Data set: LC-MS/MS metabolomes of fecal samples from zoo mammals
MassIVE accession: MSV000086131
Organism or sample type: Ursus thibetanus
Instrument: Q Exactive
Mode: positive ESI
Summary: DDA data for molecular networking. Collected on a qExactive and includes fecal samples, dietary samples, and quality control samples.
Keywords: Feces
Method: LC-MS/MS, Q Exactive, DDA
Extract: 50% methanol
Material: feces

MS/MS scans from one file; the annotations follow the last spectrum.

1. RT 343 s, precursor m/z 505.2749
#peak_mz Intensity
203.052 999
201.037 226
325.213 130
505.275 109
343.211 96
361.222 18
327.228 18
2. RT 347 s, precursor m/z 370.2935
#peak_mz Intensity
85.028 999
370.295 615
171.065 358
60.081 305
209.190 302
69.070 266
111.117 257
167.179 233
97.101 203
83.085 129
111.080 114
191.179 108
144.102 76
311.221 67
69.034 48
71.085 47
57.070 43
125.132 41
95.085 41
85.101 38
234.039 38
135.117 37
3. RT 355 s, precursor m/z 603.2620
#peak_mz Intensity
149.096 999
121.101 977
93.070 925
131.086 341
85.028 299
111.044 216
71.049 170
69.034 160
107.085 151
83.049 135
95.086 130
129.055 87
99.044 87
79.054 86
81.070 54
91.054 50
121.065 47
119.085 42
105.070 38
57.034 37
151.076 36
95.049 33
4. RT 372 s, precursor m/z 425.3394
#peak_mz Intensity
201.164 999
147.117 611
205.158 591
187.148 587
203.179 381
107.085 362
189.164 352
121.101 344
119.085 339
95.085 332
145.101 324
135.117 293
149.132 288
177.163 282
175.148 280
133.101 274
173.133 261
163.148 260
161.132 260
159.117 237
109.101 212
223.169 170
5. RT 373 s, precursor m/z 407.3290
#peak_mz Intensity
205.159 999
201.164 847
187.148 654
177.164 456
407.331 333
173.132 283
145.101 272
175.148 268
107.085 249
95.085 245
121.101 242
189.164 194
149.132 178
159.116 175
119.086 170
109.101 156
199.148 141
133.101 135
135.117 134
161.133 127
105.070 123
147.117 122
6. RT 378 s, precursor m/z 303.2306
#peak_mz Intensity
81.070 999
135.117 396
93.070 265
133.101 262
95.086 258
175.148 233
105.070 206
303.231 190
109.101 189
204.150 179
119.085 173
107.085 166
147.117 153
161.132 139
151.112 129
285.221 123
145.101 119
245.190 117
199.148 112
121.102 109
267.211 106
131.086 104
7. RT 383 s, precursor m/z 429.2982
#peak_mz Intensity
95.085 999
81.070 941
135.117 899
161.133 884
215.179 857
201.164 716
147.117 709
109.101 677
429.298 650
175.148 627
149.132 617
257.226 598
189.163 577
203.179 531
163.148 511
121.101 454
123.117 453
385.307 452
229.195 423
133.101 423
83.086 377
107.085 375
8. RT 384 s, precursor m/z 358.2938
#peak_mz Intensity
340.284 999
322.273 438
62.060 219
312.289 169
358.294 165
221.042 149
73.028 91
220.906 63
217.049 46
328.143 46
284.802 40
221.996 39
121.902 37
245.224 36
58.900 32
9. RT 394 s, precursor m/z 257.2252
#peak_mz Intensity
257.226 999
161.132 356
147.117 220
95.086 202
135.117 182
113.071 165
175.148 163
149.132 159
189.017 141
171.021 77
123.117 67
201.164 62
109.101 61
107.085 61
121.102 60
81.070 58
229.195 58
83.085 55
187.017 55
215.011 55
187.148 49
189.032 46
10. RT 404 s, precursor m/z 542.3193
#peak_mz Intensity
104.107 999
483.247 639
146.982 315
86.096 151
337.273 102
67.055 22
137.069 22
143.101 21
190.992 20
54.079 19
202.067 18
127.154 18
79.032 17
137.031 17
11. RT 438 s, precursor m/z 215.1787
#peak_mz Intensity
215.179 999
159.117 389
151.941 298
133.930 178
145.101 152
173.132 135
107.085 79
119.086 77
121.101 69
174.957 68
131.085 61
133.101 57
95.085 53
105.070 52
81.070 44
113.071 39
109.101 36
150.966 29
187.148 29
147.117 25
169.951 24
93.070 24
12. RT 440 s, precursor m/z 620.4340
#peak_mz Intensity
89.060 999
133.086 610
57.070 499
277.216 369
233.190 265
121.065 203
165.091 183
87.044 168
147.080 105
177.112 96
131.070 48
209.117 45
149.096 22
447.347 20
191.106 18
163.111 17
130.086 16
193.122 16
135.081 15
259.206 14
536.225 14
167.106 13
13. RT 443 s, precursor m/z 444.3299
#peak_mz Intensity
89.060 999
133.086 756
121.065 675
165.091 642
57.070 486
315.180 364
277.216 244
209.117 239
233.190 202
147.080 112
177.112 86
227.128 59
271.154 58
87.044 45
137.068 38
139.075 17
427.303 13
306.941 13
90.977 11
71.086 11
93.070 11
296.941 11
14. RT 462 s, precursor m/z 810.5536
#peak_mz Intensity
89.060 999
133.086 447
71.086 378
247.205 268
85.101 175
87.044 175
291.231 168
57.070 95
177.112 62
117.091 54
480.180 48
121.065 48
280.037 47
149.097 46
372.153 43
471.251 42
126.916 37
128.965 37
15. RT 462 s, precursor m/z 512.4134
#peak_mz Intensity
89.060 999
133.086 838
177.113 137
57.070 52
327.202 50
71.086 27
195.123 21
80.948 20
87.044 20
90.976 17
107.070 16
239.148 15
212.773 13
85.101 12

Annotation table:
1 (505.2749): C26H42NaO8+; most likely C26H42O8 as [M+Na]+. No structure assigned. Likely class: Prenol lipids.
Peak formulas, by exact mass: 505.275: precursor; 343.211: C18H31O6+; 325.213: C20H30NaO2+; 203.052: C6H12NaO6+; 201.037: C6H10NaO6+
2 (370.2935): acylcarnitine; CAR 14:1; C21H39NO4; [M+H]+.
Peak formulas, by exact mass: 370.295: precursor; 311.221: C18H31O4+ (C3H9N lost); 209.190: C14H25O+; 191.179: C14H23+; 171.065: C8H11O4+; 167.179: C12H23+; 144.102: C7H14NO2+; 125.132: C9H17+; 111.117: C8H15+; 111.080: C7H11O+; 97.101: C7H13+; 95.085: C7H11+; 85.028: C4H5O2+; 83.085: C6H11+; 71.085: C5H11+; 69.070: C5H9+; 69.034: C4H5O+; 60.081: C3H10N+; 57.070: C4H9+
3 (603.2620): Composition C28H43O14+; not identified further.
Peak formulas, by exact mass: 149.096: C10H13O+; 131.086: C10H11+; 129.055: C6H9O3+; 121.101: C9H13+; 121.065: C8H9O+; 119.085: C9H11+; 111.044: C6H7O2+; 107.085: C8H11+; 99.044: C5H7O2+; 95.086: C7H11+; 93.070: C7H9+; 91.054: C7H7+; 85.028: C4H5O2+; 83.049: C5H7O+; 81.070: C6H9+; 79.054: C6H7+; 71.049: C4H7O+; 69.034: C4H5O+
4 (425.3394): Composition C29H45O2+; not identified further. Likely class: Prenol lipids. (p = 0.99).
Peak formulas, by exact mass: 223.169: C14H23O2+; 205.158: C14H21O+; 203.179: C15H23+; 201.164: C15H21+; 189.164: C14H21+; 187.148: C14H19+; 177.163: C13H21+; 175.148: C13H19+; 173.133: C13H17+; 163.148: C12H19+; 161.132: C12H17+; 159.117: C12H15+; 149.132: C11H17+; 147.117: C11H15+; 145.101: C11H13+; 135.117: C10H15+; 133.101: C10H13+; 121.101: C9H13+; 119.085: C9H11+; 109.101: C8H13+; 107.085: C8H11+; 95.085: C7H11+
5 (407.3290): Composition C29H43O+; not identified further. (p = 0.97).
Peak formulas, by exact mass: 407.331: precursor; 205.159: C14H21O+; 201.164: C15H21+; 199.148: C15H19+; 189.164: C14H21+; 187.148: C14H19+; 177.164: C13H21+; 175.148: C13H19+; 173.132: C13H17+; 161.133: C12H17+; 159.116: C12H15+; 149.132: C11H17+; 147.117: C11H15+; 145.101: C11H13+; 135.117: C10H15+; 133.101: C10H13+; 121.101: C9H13+; 119.086: C9H11+; 109.101: C8H13+; 107.085: C8H11+; 105.070: C8H9+; 95.085: C7H11+
6 (303.2306): Composition C20H31O2+; not identified further.
Peak formulas, by exact mass: 303.231: precursor; 285.221: C20H29O+ (H2O lost); 267.211: C20H27+ (2 H2O lost); 245.190: C17H25O+ (C3H6O lost); 204.150: C14H20O+•; 199.148: C15H19+; 175.148: C13H19+; 161.132: C12H17+; 151.112: C10H15O+; 147.117: C11H15+; 145.101: C11H13+; 135.117: C10H15+; 133.101: C10H13+; 131.086: C10H11+; 121.102: C9H13+; 119.085: C9H11+; 109.101: C8H13+; 107.085: C8H11+; 105.070: C8H9+; 95.086: C7H11+; 93.070: C7H9+; 81.070: C6H9+
7 (429.2982): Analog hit: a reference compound | CC(CC(O)C(=O)O)C1CCC2C3C(O)CC4CC(O)CCC4(C)C3CCC12C | [M+H-2H2O]+ | delta +56.0262 | +C3H4O. 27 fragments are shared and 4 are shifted. Ion formula C27H41O4+. Treat the relationship as a lead only.
Peak formulas, by exact mass: 429.298: precursor; 257.226: C19H29+; 229.195: C17H25+; 215.179: C16H23+; 203.179: C15H23+; 201.164: C15H21+; 189.163: C14H21+; 175.148: C13H19+; 163.148: C12H19+; 161.133: C12H17+; 149.132: C11H17+; 147.117: C11H15+; 135.117: C10H15+; 133.101: C10H13+; 123.117: C9H15+; 121.101: C9H13+; 109.101: C8H13+; 107.085: C8H11+; 95.085: C7H11+
8 (358.2938): Composition C20H40NO4+; not identified further. (p = 0.98).
Peak formulas, by exact mass: 358.294: precursor; 340.284: C20H38NO3+ (H2O lost); 322.273: C20H36NO2+ (2 H2O lost); 312.289: C19H38NO2+ (CH2O2 lost); 73.028: C3H5O2+; 62.060: C2H8NO+
9 (257.2252): Composition C19H29+; not identified further. (p = 1.00).
Peak formulas, by exact mass: 257.226: precursor; 229.195: C17H25+ (C2H4 lost); 201.164: C15H21+ (C4H8 lost); 187.148: C14H19+ (C5H10 lost); 175.148: C13H19+ (C6H10 lost); 161.132: C12H17+ (C7H12 lost); 149.132: C11H17+; 147.117: C11H15+; 135.117: C10H15+; 123.117: C9H15+; 121.102: C9H13+; 109.101: C8H13+; 107.085: C8H11+; 95.086: C7H11+; 83.085: C6H11+; 81.070: C6H9+
Ranked candidates: Androstane-3,17-diol, CC12CCC3C(CCC4CC(O)CCC43C)C1CCC2O as [M+H-2H2O]+ (0.16); CC12CCCC1C1CC=C3CC(O)CCC3(C)C1CC2 as [M+H-H2O]+ (0.09); CC12CCCC=C1CCC1C2CCC2(C)C(O)CCC12 as [M+H-H2O]+ (0.09); not listed (0.66)
10 (542.3193): C26H50NNaO7P+; most likely C26H50NO7P as [M+Na]+. No structure assigned. Likely class: Glycerophospholipids.
Peak formulas, by exact mass: 483.247: C23H41NaO7P+ (C3H9N lost); 337.273: C21H37O3+; 146.982: C2H5NaO4P+; 104.107: C5H14NO+; 86.096: C5H12N+
11 (215.1787): Composition C16H23+; not identified further. (p = 1.00).
Peak formulas, by exact mass: 215.179: precursor; 187.148: C14H19+ (C2H4 lost); 173.132: C13H17+ (C3H6 lost); 159.117: C12H15+ (C4H8 lost); 147.117: C11H15+ (C5H8 lost); 145.101: C11H13+ (C5H10 lost); 133.101: C10H13+ (C6H10 lost); 131.085: C10H11+ (C6H12 lost); 121.101: C9H13+ (C7H10 lost); 119.086: C9H11+ (C7H12 lost); 109.101: C8H13+; 107.085: C8H11+; 105.070: C8H9+; 95.085: C7H11+; 93.070: C7H9+; 81.070: C6H9+
12 (620.4340): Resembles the [M+NH4]+ spectrum of Nonoxynol-9 (CCCCCCCCCc1ccc(OCCOCCOCCOCCOCCOCCOCCOCCOCCO)cc1, m/z 634.4525); the precursor differs by -CH2. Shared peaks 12, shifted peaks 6. Likely C32H58O10, observed as [M+NH4]+. Probably one CH2 fewer (demethylated form or lower homolog); the site is not known. The scaffold is a hypothesis.
Peak formulas, by exact mass: 277.216: C18H29O2+; 259.206: C18H27O+; 233.190: C16H25O+; 209.117: C12H17O3+; 193.122: C12H17O2+; 191.106: C12H15O2+; 177.112: C8H17O4+; 165.091: C10H13O2+; 163.111: C11H15O+; 149.096: C10H13O+; 147.080: C10H11O+; 135.081: C9H11O+; 133.086: C6H13O3+; 131.070: C6H11O3+; 121.065: C8H9O+; 89.060: C4H9O2+; 87.044: C4H7O2+; 57.070: C4H9+
13 (444.3299): Composition C24H46NO6+; not identified further. Likely class: Benzene and substituted derivatives. (p = 1.00).
Peak formulas, by exact mass: 315.180: C16H27O6+; 271.154: C14H23O5+; 233.190: C16H25O+; 227.128: C12H19O4+; 209.117: C12H17O3+; 165.091: C10H13O2+; 147.080: C10H11O+; 121.065: C8H9O+; 87.044: C4H7O2+; 57.070: C4H9+
14 (810.5536): C41H80NO14+; most likely C41H76O14 as [M+NH4]+. No structure assigned. (p = 0.92).
Peak formulas, by exact mass: 291.231: C19H31O2+; 247.205: C17H27O+; 177.112: C8H17O4+; 149.097: C10H13O+; 133.086: C6H13O3+; 121.065: C8H9O+; 117.091: C6H13O2+; 89.060: C4H9O2+; 87.044: C4H7O2+; 85.101: C6H13+; 71.086: C5H11+; 57.070: C4H9+
Ranked candidates for C41H76O14 [M+NH4]+: CCCCCCCCCc1ccc(OCCOCCOCCOCCOCCOCCOCCOCCOCCOCCOCCOCCOCCO)cc1 (0.46); CCCCCCC(C)(C)c1ccc(OCCOCCOCCOCCOCCOCCOCCOCCOCCOCCOCCOCCOCCO)cc1 (0.07); CCC(C)CCC(CC)c1ccc(OCCOCCOCCOCCOCCOCCOCCOCCOCCOCCOCCOCCOCCO)cc1 (0.05); CCCCCC(C)(CC)c1ccc(OCCOCCOCCOCCOCCOCCOCCOCCOCCOCCOCCOCCOCCO)cc1 (0.04); not listed (0.38)
15 (512.4134): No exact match. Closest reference: Polidocanol, CCCCCCCCCCCCOCCOCCOCCOCCOCCOCCOCCOCCOCCO ([M+NH4]+ 600.4681), shifted by -88.0524 (-C4H8O2). (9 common, 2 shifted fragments) Likely C26H54O8, observed as [M+NH4]+. Treat the relationship as a lead only.
Peak formulas, by exact mass: 327.202: C14H31O8+; 239.148: C10H23O6+; 195.123: C8H19O5+; 177.113: C8H17O4+; 133.086: C6H13O3+; 107.070: C4H11O3+; 89.060: C4H9O2+; 87.044: C4H7O2+; 85.101: C6H13+; 71.086: C5H11+; 57.070: C4H9+
